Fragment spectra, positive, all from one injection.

{"spectrum_id": "F1", "prec_mz": 156.1022, "charge": "1+", "peak_list": [[67.0545, 920, "C5H7+"], [79.0544, 615, "C6H7+"], [81.0700, 528, "C6H9+"], [83.0128, 627, "C4H3O2+"], [91.0543, 6685, "C7H7+"], [92.0576, 1329], [93.0702, 707, "C7H9+"], [95.0857, 1740, "C7H11+"], [96.0809, 4241, "C6H10N+"], [97.0652, 2034, "C6H9O+"], [99.0441, 913, "C5H7O2+"], [99.0552, 903], [109.1012, 627], [111.0805, 1235, "C7H11O+"], [124.0760, 5791, "C7H10NO+"], [125.0598, 887, "C7H9O2+"], [127.1236, 713], [128.1073, 1031, "C7H14NO+"], [137.0965, 506], [138.0916, 619, "C8H12NO+"], [139.0757, 4783, "C8H11O2+"], [156.1021, 10000, "C8H14NO2+ (precursor)"]]}
-> Likely formula C8H13NO2 ([M+H]+, ion C8H14NO2+). Eluted at 133 s.

{"spectrum_id": "F2", "prec_mz": 197.1653, "charge": "1+", "peak_list": [[69.0339, 705, "C4H5O+"], [70.0655, 2184, "C4H8N+"], [83.0494, 897, "C5H7O+"], [84.0446, 1353, "C4H6NO+"], [84.0810, 964, "C5H10N+"], [86.0965, 1570, "C5H12N+"], [123.0920, 8022, "C7H11N2+"], [124.0760, 616, "C7H10NO+"], [126.0555, 746], [127.1237, 515, "C7H15N2+"], [129.1025, 807, "C6H13N2O+"], [137.1078, 702, "C8H13N2+"], [138.0916, 1497, "C8H12NO+"], [152.1071, 942, "C9H14NO+"], [155.1178, 811, "C8H15N2O+"], [165.1024, 2295], [179.1189, 1642], [179.1546, 10000, "C11H19N2+"], [180.1025, 1221], [180.1386, 1061, "C11H18NO+"], [180.1577, 641], [197.1655, 3164, "C11H21N2O+ (precursor)"]]}
-> Ion formula probably C11H21N2O+. Eluted at 130 s.

{"spectrum_id": "F3", "prec_mz": 211.1081, "charge": "1+", "peak_list": [[70.0656, 827, "C4H8N+"], [83.0607, 220, "C4H7N2+"], [84.0811, 317, "C5H10N+"], [96.0810, 337, "C6H10N+"], [100.0396, 292, "C4H6NO2+"], [105.0338, 727, "C7H5O+"], [108.0447, 371, "C6H6NO+"], [110.0969, 250, "C7H12N+"], [112.0762, 486, "C6H10NO+"], [114.1281, 255], [124.0761, 258, "C7H10NO+"], [140.0712, 210, "C7H10NO2+"], [149.0600, 1180, "C9H9O2+"], [152.1073, 475, "C9H14NO+"], [165.1021, 1108, "C9H13N2O+"], [166.0865, 310, "C9H12NO2+"], [183.1140, 270, "C9H15N2O2+"], [193.0979, 714, "C10H13N2O2+"], [193.1329, 539], [194.1179, 276], [196.0853, 264, "C9H12N2O3+•"], [211.1082, 10000, "C10H15N2O3+ (precursor)"]]}
-> Ion formula probably C10H15N2O3+. Eluted at 129 s.

{"spectrum_id": "F4", "prec_mz": 169.0863, "charge": "1+", "peak_list": [[56.0500, 732], [69.0338, 690, "C4H5O+"], [70.0656, 723], [81.0702, 3262, "C6H9+"], [86.0967, 982], [95.0856, 475, "C7H11+"], [99.0807, 567, "C6H11O+"], [109.0650, 10000, "C7H9O+"], [111.0442, 2839, "C6H7O2+"], [112.1122, 2458], [113.1073, 1947], [123.0807, 4036, "C8H11O+"], [124.0757, 457], [126.0914, 460], [127.0757, 1641, "C7H11O2+"], [127.0856, 459], [140.1079, 468], [141.0919, 495, "C8H13O2+"], [150.0916, 611], [151.0758, 572, "C9H11O2+"], [152.1073, 819], [169.0867, 1365, "C9H13O3+ (precursor)"]]}
-> Likely formula C9H12O3 ([M+H]+, ion C9H13O3+). Eluted at 124 s.
Candidates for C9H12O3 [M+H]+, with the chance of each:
  3-methyl-2-(3-oxobutyl)-2H-furan-5-one, CC(=O)CCC1OC(=O)C=C1C (22%)
  3,5-dimethyl-5-(2-oxopropyl)furan-2-one, CC(=O)CC1(C)C=C(C)C(=O)O1 (10%)
  CC(=O)CCC1=C(C)COC1=O (in silico) (5%)
  not listed (63%)

{"spectrum_id": "F5", "prec_mz": 114.0916, "charge": "1+", "peak_list": [[55.0548, 345, "C4H7+"], [57.0341, 417, "C3H5O+"], [58.0657, 555, "C3H8N+"], [68.0499, 527, "C4H6N+"], [69.0703, 2383, "C5H9+"], [70.0656, 533, "C4H8N+"], [71.0860, 1744, "C5H11+"], [72.0811, 911, "C4H10N+"], [72.9376, 933], [79.0544, 816, "C6H7+"], [80.0667, 288], [96.0809, 1146, "C6H10N+"], [97.0650, 6196, "C6H9O+"], [114.0917, 10000, "C6H12NO+ (precursor)"]]}
-> Ion formula C6H12NO+; adduct and structure open. Eluted at 124 s.

{"spectrum_id": "F6", "prec_mz": 231.1131, "charge": "1+", "peak_list": [[56.0501, 133], [70.0655, 227], [72.0812, 912, "C4H10N+"], [86.0966, 1267], [105.0335, 181], [109.0645, 185], [109.0763, 201], [123.0802, 224], [131.1187, 155], [132.1023, 228], [143.0853, 152], [145.0760, 166], [173.0598, 251], [174.0549, 232], [185.1653, 567], [186.0915, 609, "C12H12NO+"], [202.0860, 246], [213.1025, 1007, "C13H13N2O+"], [214.0867, 10000, "C13H12NO2+"], [215.0899, 871], [215.1188, 139], [231.1128, 6450, "C13H15N2O2+ (precursor)"]]}
-> Likely formula C13H14N2O2 ([M+H]+, ion C13H15N2O2+). Eluted at 126 s.

{"spectrum_id": "F7", "prec_mz": 116.1073, "charge": "1+", "peak_list": [[57.0341, 257, "C3H5O+"], [57.0704, 1566, "C4H9+"], [60.0449, 2161, "C2H6NO+"], [69.0706, 155, "C5H9+"], [70.0655, 139, "C4H8N+"], [71.0859, 803, "C5H11+"], [77.0422, 119], [86.0604, 195, "C4H8NO+"], [95.8664, 155], [97.0649, 250], [98.0689, 200], [99.0804, 210, "C6H11O+"], [100.0757, 151, "C5H10NO+"], [116.1073, 10000, "C6H14NO+ (precursor)"]]}
-> Ion formula C6H14NO+; adduct and structure open. Eluted at 123 s.

{"spectrum_id": "F8", "prec_mz": 173.1078, "charge": "1+", "peak_list": [[72.0811, 94], [81.0702, 97, "C6H9+"], [91.0544, 407, "C7H7+"], [95.0605, 2100, "C5H7N2+"], [96.0637, 169], [97.0648, 97], [99.0805, 58], [128.1072, 86], [156.1021, 154], [173.1078, 10000, "C11H13N2+ (precursor)"]]}
-> Ion formula C11H13N2+; adduct and structure open. Eluted at 122 s.

{"spectrum_id": "F9", "prec_mz": 138.0917, "charge": "1+", "peak_list": [[55.0548, 5757, "C4H7+"], [67.0545, 3550, "C5H7+"], [69.0452, 2551], [70.0655, 9688, "C4H8N+"], [85.0398, 9468], [93.0699, 3926, "C7H9+"], [95.0856, 4595, "C7H11+"], [96.0808, 10000, "C6H10N+"], [97.0397, 3853], [97.0651, 6035, "C6H9O+"], [98.0965, 3386], [111.0806, 3545, "C7H11O+"], [111.9685, 4585], [112.0757, 4651, "C6H10NO+"], [112.1121, 2416], [122.0601, 2803, "C7H8NO+"]]}
-> Ion formula C8H12NO+; adduct and structure open. Eluted at 133 s.

{"spectrum_id": "F10", "prec_mz": 224.1395, "charge": "1+", "peak_list": [[70.0655, 4900, "C4H8N+"], [72.0812, 899, "C4H10N+"], [84.0810, 760, "C5H10N+"], [86.0603, 669, "C4H8NO+"], [94.0289, 694, "C5H4NO+"], [111.0557, 565, "C5H7N2O+"], [113.0711, 1611, "C5H9N2O+"], [114.0553, 1299, "C5H8NO2+"], [126.0554, 701, "C6H8NO2+"], [127.0869, 1313, "C6H11N2O+"], [153.1024, 6313, "C8H13N2O+"], [155.1183, 603, "C8H15N2O+"], [164.1066, 560, "C10H14NO+"], [165.1024, 1134, "C9H13N2O+"], [176.0712, 1175], [179.1182, 3618, "C10H15N2O+"], [205.1343, 488], [206.1161, 643], [206.1328, 477], [207.1133, 10000, "C11H15N2O2+"], [207.1496, 3406], [224.1399, 9497, "C11H18N3O2+ (precursor)"]]}
-> Ion formula C11H18N3O2+; adduct and structure open. Eluted at 125 s.

{"spectrum_id": "F11", "prec_mz": 169.0862, "charge": "1+", "peak_list": [[68.0498, 448], [69.0341, 552, "C4H5O+"], [71.0493, 1516, "C4H7O+"], [72.0812, 859], [81.0701, 2908, "C6H9+"], [85.0763, 679], [94.0284, 464], [101.0348, 903], [109.0650, 10000, "C7H9O+"], [110.0682, 573], [111.0444, 3489, "C6H7O2+"], [123.0808, 4106, "C8H11O+"], [124.0760, 526], [127.0756, 1816, "C7H11O2+"], [138.0921, 515], [140.1078, 448], [150.0552, 3608], [150.0912, 671], [151.0590, 966], [151.0757, 975, "C9H11O2+"], [152.1074, 1453], [169.0886, 1915]]}
-> Likely formula C9H12O3 ([M+H]+, ion C9H13O3+). Eluted at 129 s.
Candidates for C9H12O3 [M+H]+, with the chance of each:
  3-methyl-2-(3-oxobutyl)-2H-furan-5-one, CC(=O)CCC1OC(=O)C=C1C (21%)
  3,5-dimethyl-5-(2-oxopropyl)furan-2-one, CC(=O)CC1(C)C=C(C)C(=O)O1 (10%)
  CC(=O)CCC1=C(C)COC1=O (in silico) (5%)
  not listed (64%)

{"spectrum_id": "F12", "prec_mz": 222.1239, "charge": "1+", "peak_list": [[70.0655, 2140, "C4H8N+"], [72.0811, 10000, "C4H10N+"], [80.0497, 357], [84.0807, 939, "C5H10N+"], [94.0289, 1770, "C5H4NO+"], [120.0811, 526, "C8H10N+"], [123.0554, 539, "C6H7N2O+"], [123.0918, 363], [129.1026, 8389, "C6H13N2O+"], [148.0762, 417, "C9H10NO+"], [151.0506, 1281, "C7H7N2O2+"], [155.0817, 720, "C7H11N2O2+"], [162.0914, 759, "C10H12NO+"], [163.0865, 1808, "C9H11N2O+"], [165.1025, 2126, "C9H13N2O+"], [177.1028, 872, "C10H13N2O+"], [179.1185, 2015, "C10H15N2O+"], [191.0822, 1125, "C10H11N2O2+"], [204.1385, 1653], [205.0973, 2502, "C11H13N2O2+"], [205.1344, 621], [222.1247, 1113, "C11H16N3O2+ (precursor)"]]}
-> Likely formula C11H15N3O2 ([M+H]+, ion C11H16N3O2+). Class: Carboxylic acids and derivatives. Eluted at 133 s.

{"spectrum_id": "F13", "prec_mz": 222.1491, "charge": "1+", "peak_list": [[70.0655, 10000, "C4H8N+"], [84.0810, 1289, "C5H10N+"], [94.0650, 211], [109.0765, 213], [120.0811, 251], [123.0918, 342], [127.0510, 241], [129.1021, 230], [136.0764, 232], [138.0914, 353], [149.1072, 333], [150.0916, 301], [162.0916, 688, "C10H12NO+"], [177.1024, 572], [177.1389, 364], [179.1181, 1516], [189.1028, 247], [194.1297, 236], [203.1187, 342], [204.1378, 1246, "C13H18NO+"], [205.0976, 1500], [205.1340, 476]]}
-> Ion formula C13H20NO2+; adduct and structure open. Eluted at 130 s.

{"spectrum_id": "F14", "prec_mz": 211.1446, "charge": "1+", "peak_list": [[70.0655, 2859, "C4H8N+"], [86.0967, 1429, "C5H12N+"], [96.0445, 1680, "C5H6NO+"], [98.0236, 648, "C4H4NO2+"], [99.0917, 1897, "C5H11N2+"], [100.0757, 620, "C5H10NO+"], [105.0336, 2463, "C7H5O+"], [108.0443, 520, "C6H6NO+"], [112.0760, 3071, "C6H10NO+"], [138.0919, 1482, "C8H12NO+"], [140.0707, 936, "C7H10NO2+"], [149.0600, 3669], [151.1230, 618, "C9H15N2+"], [152.1072, 723, "C9H14NO+"], [155.1180, 782, "C8H15N2O+"], [165.1391, 545, "C10H17N2+"], [166.0860, 573, "C9H12NO2+"], [179.1175, 573, "C10H15N2O+"], [180.1021, 720, "C10H14NO2+"], [193.0974, 833], [193.1343, 5596, "C11H17N2O+"], [211.1442, 10000, "C11H19N2O2+ (precursor)"]]}
-> Likely formula C11H18N2O2 ([M+H]+, ion C11H19N2O2+). Eluted at 122 s.

{"spectrum_id": "F15", "prec_mz": 170.1180, "charge": "1+", "peak_list": [[70.0656, 1327, "C4H8N+"], [72.0811, 2130, "C4H10N+"], [81.0702, 2346, "C6H9+"], [83.0493, 713, "C5H7O+"], [93.0701, 1022, "C7H9+"], [98.0602, 1130, "C5H8NO+"], [99.0441, 894, "C5H7O2+"], [99.0807, 1233, "C6H11O+"], [99.0917, 821], [107.0857, 1097, "C8H11+"], [109.0650, 5571, "C7H9O+"], [110.0685, 984], [111.0442, 2490, "C6H7O2+"], [111.0808, 2551, "C7H11O+"], [112.1126, 789, "C7H14N+"], [123.0808, 2517, "C8H11O+"], [124.0758, 1510, "C7H10NO+"], [125.0964, 1664, "C8H13O+"], [127.0755, 1179, "C7H11O2+"], [152.1074, 3828, "C9H14NO+"], [153.0911, 905, "C9H13O2+"], [170.1178, 10000, "C9H16NO2+ (precursor)"]]}
-> Ion formula C9H16NO2+; adduct and structure open. Eluted at 122 s.

{"spectrum_id": "F16", "prec_mz": 122.0967, "charge": "1+", "peak_list": [[54.0134, 133], [94.0657, 225, "C6H8N+"], [105.0699, 216, "C8H9+"], [107.0732, 3984, "C7H9N+•"], [122.0967, 10000, "C8H12N+ (precursor)"]]}
-> Likely formula C8H11N ([M+H]+, ion C8H12N+). Eluted at 129 s.
Candidates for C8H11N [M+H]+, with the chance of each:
  2,4-Dimethylaniline, Cc1ccc(N)c(C)c1 (32%)
  3,5-Xylidine, Cc1cc(C)cc(N)c1 (8%)
  3,4-Dimethylaniline, Cc1ccc(N)cc1C (7%)
  not listed (53%)

{"spectrum_id": "F17", "prec_mz": 209.1290, "charge": "1+", "peak_list": [[70.0655, 4329, "C4H8N+"], [72.0810, 803, "C4H10N+"], [84.0808, 792, "C5H10N+"], [110.0602, 1709, "C6H8NO+"], [112.0760, 2467, "C6H10NO+"], [138.0551, 1259, "C7H8NO2+"], [148.1120, 645, "C10H14N+"], [149.0710, 693, "C8H9N2O+"], [149.1078, 705, "C9H13N2+"], [150.0918, 1853, "C9H12NO+"], [153.1017, 831, "C8H13N2O+"], [163.0865, 735, "C9H11N2O+"], [163.1232, 4297, "C10H15N2+"], [164.1071, 1178, "C10H14NO+"], [165.1022, 905, "C9H13N2O+"], [167.1178, 668, "C9H15N2O+"], [181.1330, 856, "C10H17N2O+"], [191.1181, 3816, "C11H15N2O+"], [191.1548, 2482], [192.1019, 1475, "C11H14NO2+"], [192.1385, 778], [209.1286, 10000, "C11H17N2O2+ (precursor)"]]}
-> Ion formula C11H17N2O2+; adduct and structure open. Eluted at 126 s.

{"spectrum_id": "F18", "prec_mz": 261.1237, "charge": "1+", "peak_list": [[68.0500, 2311, "C4H6N+"], [70.0655, 891, "C4H8N+"], [86.0602, 4670, "C4H8NO+"], [97.0647, 304], [101.0601, 429, "C5H9O2+"], [109.0649, 519, "C7H9O+"], [109.1015, 295], [120.0811, 10000, "C8H10N+"], [121.0845, 425], [123.0809, 249], [137.0959, 295], [167.0706, 242], [169.0861, 1260, "C9H13O3+"], [170.0968, 463, "C12H12N+"], [187.1232, 1832, "C12H15N2+"], [215.1182, 3521, "C13H15N2O+"], [216.1226, 376], [233.1291, 814, "C13H17N2O2+"], [234.1600, 350], [243.1134, 429, "C14H15N2O2+"], [243.1497, 320], [261.1224, 4141, "C14H17N2O3+ (precursor)"]]}
-> Ion formula C14H17N2O3+; adduct and structure open. Eluted at 132 s.

{"spectrum_id": "F19", "prec_mz": 207.1498, "charge": "1+", "peak_list": [[70.0656, 502, "C4H8N+"], [84.0810, 155], [94.0651, 129], [110.0602, 392, "C6H8NO+"], [119.0860, 116], [123.0919, 158], [138.0550, 130], [148.0757, 257, "C9H10NO+"], [161.1077, 135], [162.0913, 148], [162.1282, 243, "C11H16N+"], [163.0862, 129], [164.1071, 155], [165.1024, 227, "C9H13N2O+"], [178.1231, 398, "C11H16NO+"], [179.1176, 291, "C10H15N2O+"], [189.1013, 302], [189.1391, 365, "C12H17N2+"], [190.0862, 179], [190.1232, 5239, "C12H16NO+"], [191.1284, 291], [207.1495, 10000, "C12H19N2O+ (precursor)"]]}
-> Ion formula C12H19N2O+; adduct and structure open. Eluted at 129 s.

{"spectrum_id": "F20", "prec_mz": 290.1608, "charge": "1+", "peak_list": [[70.0654, 950], [72.0812, 577], [86.0966, 715], [101.0599, 1694, "C5H9O2+"], [109.0649, 1554, "C7H9O+"], [111.0446, 1257, "C6H7O2+"], [121.1014, 553, "C9H13+"], [123.0807, 582, "C8H11O+"], [123.1171, 526, "C9H15+"], [127.0758, 3403, "C7H11O2+"], [139.1123, 1461, "C9H15O+"], [157.1220, 612, "C9H17O2+"], [165.1023, 416], [167.1068, 1656, "C10H15O2+"], [169.0862, 10000, "C9H13O3+"], [170.0889, 534], [185.1172, 600, "C10H17O3+"], [227.1275, 1726, "C12H19O4+"], [237.1124, 497, "C13H17O4+"], [255.1244, 459], [272.1403, 544], [273.1335, 518, "C13H21O6+"]]}
-> Likely formula C13H20O6 ([M+NH4]+, ion C13H24NO6+). Eluted at 129 s.
Candidates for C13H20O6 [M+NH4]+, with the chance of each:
  6,8-dioxotridecanedioic acid, O=C(O)CCCCC(=O)CC(=O)CCCCC(=O)O (5%)
  CCC1CC(=O)OC(C)CC(=O)OC(C)CC(=O)O1 (3%)
  CC(C)(CC(=O)CC(=O)CC(C)(C)C(=O)O)C(=O)O (in silico) (3%)
  not listed (89%)

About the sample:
Organism or sample type: Homo sapiens
Instrument: Q Exactive
Study design: Human teeth were cut into three sections, two of which were bleached with hydrogen peroxide or peroxymonosulfate until a similar whiteness change, while the third stayed as non-bleached control. Metabolite profiles of the extracts were compared by LC-MS/MS to see how the two bleaching agents change tooth molecular composition.
This injection: treatment: hydrogen peroxide bleaching; method: C18 LC-MS/MS positive mode DDA, Q Exactive; material: tooth crown (enamel and dentin)
Data set: phase 3 300 human teeth samples
Tags: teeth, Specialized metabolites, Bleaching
